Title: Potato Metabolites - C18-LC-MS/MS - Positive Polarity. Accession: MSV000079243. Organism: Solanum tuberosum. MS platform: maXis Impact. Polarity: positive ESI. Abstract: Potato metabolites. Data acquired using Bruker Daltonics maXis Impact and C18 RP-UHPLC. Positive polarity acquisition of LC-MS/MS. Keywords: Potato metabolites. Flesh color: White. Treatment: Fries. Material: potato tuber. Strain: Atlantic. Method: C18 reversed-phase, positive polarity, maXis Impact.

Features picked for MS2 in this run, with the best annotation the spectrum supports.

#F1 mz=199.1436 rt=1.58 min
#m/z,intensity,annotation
181.1336,100.0,C10H17N2O+ (H2O lost)
124.0993,85.2,
123.0919,70.8,C7H11N2+ (C3H8O2 lost)
165.1028,43.9,C9H13N2O+ (CH6O lost)
147.0869,40.9,
166.1080,28.2,
122.0843,25.9,C7H10N2+•
151.1230,25.5,C9H15N2+ (CH4O2 lost)
121.0764,23.8,C7H9N2+ (C3H10O2 lost)
109.0763,23.0,C6H9N2+ (C4H10O2 lost)
119.0643,20.7,
163.1202,20.0,
137.1062,19.4,C8H13N2+ (C2H6O2 lost)
104.0462,18.2,
Interpretation: Ion C10H19N2O2+, likely [M+H]+ of C10H18N2O2; structure open.

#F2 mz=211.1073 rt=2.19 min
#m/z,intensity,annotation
175.0875,100.0,C10H11N2O+ (2 H2O lost)
107.0610,91.1,C6H7N2+ (C4H8O3 lost)
193.0975,70.5,C10H13N2O2+ (H2O lost)
132.0780,35.2,
163.1228,27.2,
147.0920,25.4,C9H11N2+ (CH2O2 + H2O lost)
133.0765,23.5,C8H9N2+ (C2H6O3 lost)
123.0457,23.1,
149.1049,20.6,
120.0813,18.4,C8H10N+ (C2H5NO3 lost)
194.0984,15.3,
119.0614,15.0,C7H7N2+ (C3H8O3 lost)
176.0933,14.8,
96.0781,14.6,
Interpretation: Ion C10H15N2O3+, likely [M+H]+ of C10H14N2O3; structure open.

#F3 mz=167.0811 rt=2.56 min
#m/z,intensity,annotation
119.0615,100.0,C7H7N2+ (CH4O2 lost)
107.0598,99.5,C6H7N2+ (C2H4O2 lost)
108.0694,35.7,
133.0766,27.6,
121.0743,26.7,
131.0562,22.4,
84.9601,21.3,
106.0519,19.2,C6H6N2+•
123.0920,14.0,C7H11N2+ (CO2 lost)
120.0752,13.8,
109.0391,12.9,C5H5N2O+ (C3H6O lost)
135.0569,12.9,
92.0483,12.2,C6H6N+ (C2H5NO2 lost)
108.0495,12.2,
Interpretation: Ion C8H11N2O2+, likely [M+H]+ of C8H10N2O2; structure open.
Structure candidates for C8H10N2O2 [M+H]+, most likely first: 5,7,8,9-tetrahydrooxepino[3,4-b]pyrazin-8-ol, OC1COCc2nccnc2C1 (0.38); 1-hydroxy-3,4-dihydro-2H-quinoxalin-2-ol, OC1CNc2ccccc2N1O (0.05); [(7S)-7,8-dihydro-5H-pyrano[3,4-b]pyrazin-7-yl]methanol, OCC1Cc2nccnc2CO1 (0.04); other (0.53)

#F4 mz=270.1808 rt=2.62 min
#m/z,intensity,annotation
217.1325,100.0,C13H17N2O+ (2 H2O + NH3 lost)
253.1532,72.0,C13H21N2O3+ (NH3 lost)
121.0755,63.9,C7H9N2+ (C6H15NO3 lost)
175.1233,60.0,C11H15N2+ (C2H9NO3 lost)
163.1218,56.3,C10H15N2+ (C3H9NO3 lost)
189.1399,47.6,C12H17N2+ (CH7NO3 lost)
134.0842,43.1,C8H10N2+•
235.1438,42.0,C13H19N2O2+ (H2O + NH3 lost)
175.0865,38.1,C10H11N2O+ (C3H13NO2 lost)
147.0922,34.4,C9H11N2+ (C4H13NO3 lost)
135.0920,32.1,C8H11N2+ (C5H13NO3 lost)
161.1073,31.3,C10H13N2+ (C3H11NO3 lost)
133.0753,30.5,C8H9N2+ (C5H15NO3 lost)
163.0854,30.5,
Interpretation: Best ion formula, uncertain: C13H24N3O3+.

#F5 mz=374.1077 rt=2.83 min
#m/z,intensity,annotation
124.0391,100.0,C6H6NO2+
198.0756,81.3,C9H12NO4+ (C6H8O6 lost)
106.0290,18.9,C6H4NO+
180.0650,17.4,C9H10NO3+ (C6H10O7 lost)
125.0423,14.9,
141.0173,12.2,C6H5O4+
199.0784,6.8,
113.0233,6.7,C5H5O3+
85.0286,5.4,C4H5O2+
321.1440,5.4,
95.0135,4.5,C5H3O2+
99.0074,3.8,
101.0236,3.6,
181.0689,3.3,
Interpretation: Ion C15H20NO10+, likely [M+H]+ of C15H19NO10; structure open. Likely class: Organooxygen compounds.
Structure candidates for C15H19NO10 [M+H]+, most likely first: O=C(OCC(O)COC1OC(C(=O)O)C(O)C(O)C1O)c1cccnc1 (in silico) (0.15); O=C(OCC(CO)OC1OC(C(=O)O)C(O)C(O)C1O)c1cccnc1 (in silico) (0.06); other (0.79)

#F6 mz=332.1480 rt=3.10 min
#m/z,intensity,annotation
271.1197,100.0,C16H17NO3+•
332.1475,87.3,C18H22NO5+ (precursor)
270.1114,41.0,C16H16NO3+ (C2H6O2 lost)
185.0830,39.1,C12H11NO+•
246.1112,35.2,C14H16NO3+ (C4H6O2 lost)
186.0900,33.3,C12H12NO+ (C6H10O4 lost)
272.1232,22.6,
184.0749,15.2,C12H10NO+ (C6H12O4 lost)
168.0829,13.9,
198.0920,7.7,C13H12NO+ (C5H10O4 lost)
87.0477,7.3,
174.0960,7.1,
183.0933,6.7,
272.0853,6.6,
Interpretation: Composition C18H22NO5+; not identified further.

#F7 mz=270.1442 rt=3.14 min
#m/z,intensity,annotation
189.1011,100.0,C11H13N2O+ (CH7NO3 lost)
163.0881,72.7,
207.1117,69.5,C11H15N2O2+ (CH5NO2 lost)
147.0928,65.4,C9H11N2+ (C3H9NO4 lost)
187.0865,63.4,C11H11N2O+ (CH9NO3 lost)
179.1535,56.1,C11H19N2+ (CHNO4 lost)
235.1062,55.5,C12H15N2O3+ (H2O + NH3 lost)
135.0923,49.0,C8H11N2+ (C4H9NO4 lost)
161.1064,46.7,C10H13N2+ (C2H7NO4 lost)
217.0961,41.1,C12H13N2O2+ (2 H2O + NH3 lost)
146.0790,38.1,
148.0970,37.4,C6H14NO3+ (C6H6N2O lost)
205.0968,33.6,C11H13N2O2+ (CH7NO2 lost)
121.0743,33.4,
Interpretation: Composition C12H20N3O4+; not identified further.

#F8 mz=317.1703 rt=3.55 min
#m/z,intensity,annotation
149.1067,100.0,C9H13N2+ (C5H12O6 lost)
317.1698,99.1,C14H25N2O6+ (precursor)
209.1280,80.0,C11H17N2O2+ (C3H8O4 lost)
239.1387,71.4,C12H19N2O3+ (C2H6O3 lost)
299.1601,68.2,C14H23N2O5+ (H2O lost)
135.0911,66.7,C8H11N2+ (C6H14O6 lost)
191.1188,65.0,C11H15N2O+ (C3H10O5 lost)
221.1290,54.7,C12H17N2O2+ (C2H8O4 lost)
203.1176,49.8,C12H15N2O+ (C2H10O5 lost)
161.1071,42.3,C10H13N2+ (C4H12O6 lost)
281.1509,34.3,C14H21N2O4+ (2 H2O lost)
245.1277,32.3,C14H17N2O2+ (H8O4 lost)
235.1062,27.1,C12H15N2O3+ (C2H10O3 lost)
175.1229,26.6,C11H15N2+ (C3H10O6 lost)
Interpretation: Ion C14H25N2O6+, likely [M+H]+ of C14H24N2O6; structure open. Likely class: Diazines.
Structure candidates for C14H24N2O6 [M+H]+, most likely first: CC(c1cnc(C(C)C(O)C(O)CO)cn1)C(O)C(O)CO (0.15); other (0.85)

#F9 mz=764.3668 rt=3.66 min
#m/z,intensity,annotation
561.2872,100.0,C23H41N6O10+
129.1025,67.7,C6H13N2O+
764.3676,60.0,C31H54N7O15+ (precursor)
472.2378,50.8,
258.1446,49.1,
746.3541,41.7,C31H52N7O14+ (H2O lost)
401.2025,31.1,
289.1865,30.6,C12H25N4O4+
562.2894,28.4,
418.2276,22.3,
195.1120,22.0,C10H15N2O2+
329.1801,21.6,
301.1364,14.4,C8H21N4O8+
473.2442,13.5,
Interpretation: Ion C31H54N7O15+, likely [M+H]+ of C31H53N7O15; structure open. Likely class: Polypeptides.
Structure candidates for C31H53N7O15 [M+H]+, most likely first: CC(=O)NC1C(O)OC(CO)C(O)C1OC(C)C(=O)NC(C)C(=O)NC(CCC(=O)NC(CCCCN)C(=O)NC(C)C(=O)NC(C)C(=O)O)C(=O)O (0.52); other (0.48)

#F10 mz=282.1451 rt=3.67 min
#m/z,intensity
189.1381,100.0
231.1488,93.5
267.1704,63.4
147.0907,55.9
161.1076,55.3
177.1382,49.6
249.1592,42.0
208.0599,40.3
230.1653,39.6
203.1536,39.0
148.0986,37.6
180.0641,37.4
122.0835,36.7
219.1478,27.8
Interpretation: No confident match or formula.

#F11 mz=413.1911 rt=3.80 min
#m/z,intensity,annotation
163.0384,100.0,C9H7O3+
329.1500,22.9,C18H21N2O4+ (CH8O4 lost)
234.1136,14.4,C13H16NO3+ (C6H13NO5 lost)
167.1194,13.3,
164.0405,11.7,
197.1270,10.3,C10H17N2O2+
198.1100,10.2,
180.1023,9.4,C10H14NO2+
411.1698,8.5,
413.1870,7.9,C19H29N2O8+ (precursor)
127.0388,7.6,C6H7O3+
229.1333,7.6,C14H17N2O+ (C5H12O7 lost)
283.1225,7.1,
150.0912,6.7,C9H12NO+
Interpretation: Ion C19H29N2O8+, likely [M+H]+ of C19H28N2O8; structure open. Likely class: Cinnamic acids and derivatives.
Structure candidates for C19H28N2O8 [M+H]+, most likely first: O=C(C=Cc1ccc(O)c(O)c1)NCCCCNCC(=O)C(O)C(O)C(O)CO (in silico) (0.18); other (0.82)

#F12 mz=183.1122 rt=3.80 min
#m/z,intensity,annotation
109.0759,100.0,C6H9N2+ (C3H6O2 lost)
132.0676,85.2,C8H8N2+•
108.0681,71.3,C6H8N2+•
121.0764,66.0,C7H9N2+ (C2H6O2 lost)
147.0895,59.1,
107.0611,40.6,C6H7N2+ (C3H8O2 lost)
145.0749,39.6,
133.0742,38.7,
165.1002,37.9,
131.0601,35.3,C8H7N2+ (CH8O2 lost)
94.0641,20.2,C6H8N+ (C3H7NO2 lost)
146.0877,19.1,
135.0913,16.8,C8H11N2+ (CH4O2 lost)
130.0692,13.4,
Interpretation: Ion C9H15N2O2+, likely [M+H]+ of C9H14N2O2; structure open. Likely class: Diazines.
